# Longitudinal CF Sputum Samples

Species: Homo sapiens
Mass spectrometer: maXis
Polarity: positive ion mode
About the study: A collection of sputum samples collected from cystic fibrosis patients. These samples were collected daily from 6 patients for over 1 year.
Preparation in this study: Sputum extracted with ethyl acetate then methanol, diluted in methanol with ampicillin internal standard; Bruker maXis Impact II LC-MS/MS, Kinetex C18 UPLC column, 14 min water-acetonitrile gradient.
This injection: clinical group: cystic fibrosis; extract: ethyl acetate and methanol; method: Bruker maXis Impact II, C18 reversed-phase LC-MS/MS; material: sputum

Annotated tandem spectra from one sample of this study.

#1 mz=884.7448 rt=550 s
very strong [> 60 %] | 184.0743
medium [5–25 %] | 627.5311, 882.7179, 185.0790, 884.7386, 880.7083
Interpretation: ether phosphatidylcholine; PC O-44:2; C52H102NO7P; [M+H]+.
Peaks:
- m/z 184.0743 C5H15NO4P+
- m/z 884.7386 C52H103NO7P+ precursor

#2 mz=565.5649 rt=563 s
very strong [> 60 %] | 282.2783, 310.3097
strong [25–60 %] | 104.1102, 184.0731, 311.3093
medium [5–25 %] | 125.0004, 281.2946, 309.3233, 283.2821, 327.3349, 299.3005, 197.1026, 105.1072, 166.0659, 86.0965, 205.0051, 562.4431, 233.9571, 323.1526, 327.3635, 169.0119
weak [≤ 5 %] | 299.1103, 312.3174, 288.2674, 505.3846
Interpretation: Not annotated.

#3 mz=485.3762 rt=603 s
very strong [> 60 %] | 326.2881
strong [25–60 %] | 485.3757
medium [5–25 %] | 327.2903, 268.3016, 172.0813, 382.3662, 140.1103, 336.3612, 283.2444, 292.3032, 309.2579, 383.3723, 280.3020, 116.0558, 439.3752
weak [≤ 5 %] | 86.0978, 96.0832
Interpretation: C27H53N2O3S+; most likely C27H52N2O3S as [M+H]+. No structure assigned. Class: Carboxylic acids and derivatives. Estimated probability 0.94.
Peaks:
- m/z 86.0978 C5H12N+
- m/z 268.3016 C18H38N+
- m/z 280.3020 C19H38N+
- m/z 283.2444 C18H35S+
- m/z 326.2881 C20H40NS+
- m/z 336.3612 C23H46N+
- m/z 382.3662 C24H48NO2+
- m/z 439.3752 C26H51N2OS+ (loss of CH2O2)
- m/z 485.3757 C27H53N2O3S+ precursor

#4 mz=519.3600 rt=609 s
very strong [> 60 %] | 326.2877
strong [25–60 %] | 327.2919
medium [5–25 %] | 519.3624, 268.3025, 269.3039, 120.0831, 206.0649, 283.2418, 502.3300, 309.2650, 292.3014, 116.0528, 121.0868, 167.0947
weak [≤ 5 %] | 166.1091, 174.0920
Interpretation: C30H51N2O3S+; most likely C30H50N2O3S as [M+H]+. No structure assigned. Class: Carboxylic acids and derivatives. Estimated probability 0.94.
Possible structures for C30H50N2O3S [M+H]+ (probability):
- CCCCCCCCC=CCCCCCCCCNC(CS)C(=O)NC(Cc1ccccc1)C(=O)O (in silico) (0.21)
- something else (0.79)
Peaks:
- m/z 116.0528 C5H10NS+
- m/z 121.0868 C5H13O3+
- m/z 174.0920 C11H12NO+
- m/z 206.0649 C11H12NOS+
- m/z 268.3025 C18H38N+
- m/z 283.2418 C21H31+
- m/z 292.3014 C20H38N+
- m/z 326.2877 C20H40NS+
- m/z 519.3624 C30H51N2O3S+ precursor

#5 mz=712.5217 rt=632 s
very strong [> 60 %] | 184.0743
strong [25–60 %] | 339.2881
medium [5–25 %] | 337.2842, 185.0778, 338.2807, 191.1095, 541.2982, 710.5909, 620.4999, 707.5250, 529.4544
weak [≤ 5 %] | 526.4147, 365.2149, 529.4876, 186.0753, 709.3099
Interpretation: Level 3: PC O-32:4 | C40H74NO7P | [M+H]+. Sum composition; the individual chains are not resolved.
Peaks:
- m/z 184.0743 C5H15NO4P+
- m/z 186.0753 C8H12NO4+
- m/z 338.2807 C17H41NO3P+
- m/z 339.2881 C21H39O3+
- m/z 620.4999 C34H71NO6P+ (loss of C6H4O)

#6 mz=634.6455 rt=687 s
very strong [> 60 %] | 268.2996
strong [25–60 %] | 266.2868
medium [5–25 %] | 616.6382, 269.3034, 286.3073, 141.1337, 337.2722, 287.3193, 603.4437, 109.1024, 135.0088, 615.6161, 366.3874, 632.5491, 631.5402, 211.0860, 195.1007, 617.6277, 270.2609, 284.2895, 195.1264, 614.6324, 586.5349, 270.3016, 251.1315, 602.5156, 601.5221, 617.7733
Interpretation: Ion formula C42H84NO2+; adduct and structure open. Estimated probability 0.93.
Peaks:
- m/z 109.1024 C8H13+
- m/z 266.2868 C18H36N+
- m/z 268.2996 C18H38N+
- m/z 616.6382 C42H82NO+ (loss of H2O)
- m/z 617.6277 C42H81O2+ (loss of NH3)

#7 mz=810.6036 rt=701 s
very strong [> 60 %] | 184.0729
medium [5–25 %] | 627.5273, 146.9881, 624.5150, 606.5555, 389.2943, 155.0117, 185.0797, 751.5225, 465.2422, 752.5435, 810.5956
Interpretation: Lipid PC 38:4 (C46H84NO8P, [M+H]+); chains and positions are not fixed. Estimated probability 0.94.
Peaks:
- m/z 155.0117 C3H8O5P+
- m/z 184.0729 C5H15NO4P+
- m/z 606.5555 C35H77NO4P+
- m/z 624.5150 C37H71NO4P+
- m/z 810.5956 C46H85NO8P+ precursor

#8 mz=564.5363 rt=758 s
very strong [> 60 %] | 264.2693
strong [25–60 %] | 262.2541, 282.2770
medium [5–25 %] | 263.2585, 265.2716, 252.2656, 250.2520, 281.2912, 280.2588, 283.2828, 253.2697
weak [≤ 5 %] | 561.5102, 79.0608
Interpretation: Level 3: Cer 36:2;O2 | C36H69NO3 | [M+H]+. Sum composition; the individual chains are not resolved.
Peaks:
- m/z 250.2520 C17H32N+
- m/z 262.2541 C18H32N+
- m/z 264.2693 C18H34N+

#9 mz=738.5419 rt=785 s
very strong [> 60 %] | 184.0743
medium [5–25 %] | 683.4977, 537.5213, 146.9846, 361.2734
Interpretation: C42H77NO7P+; most likely C42H76NO7P as [M+H]+. No structure assigned. Estimated probability 0.91.
Peaks:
- m/z 146.9846 C4H4O4P+
- m/z 184.0743 C5H15NO4P+
- m/z 361.2734 C23H37O3+
- m/z 683.4977 C39H72O7P+ (loss of C3H5N)
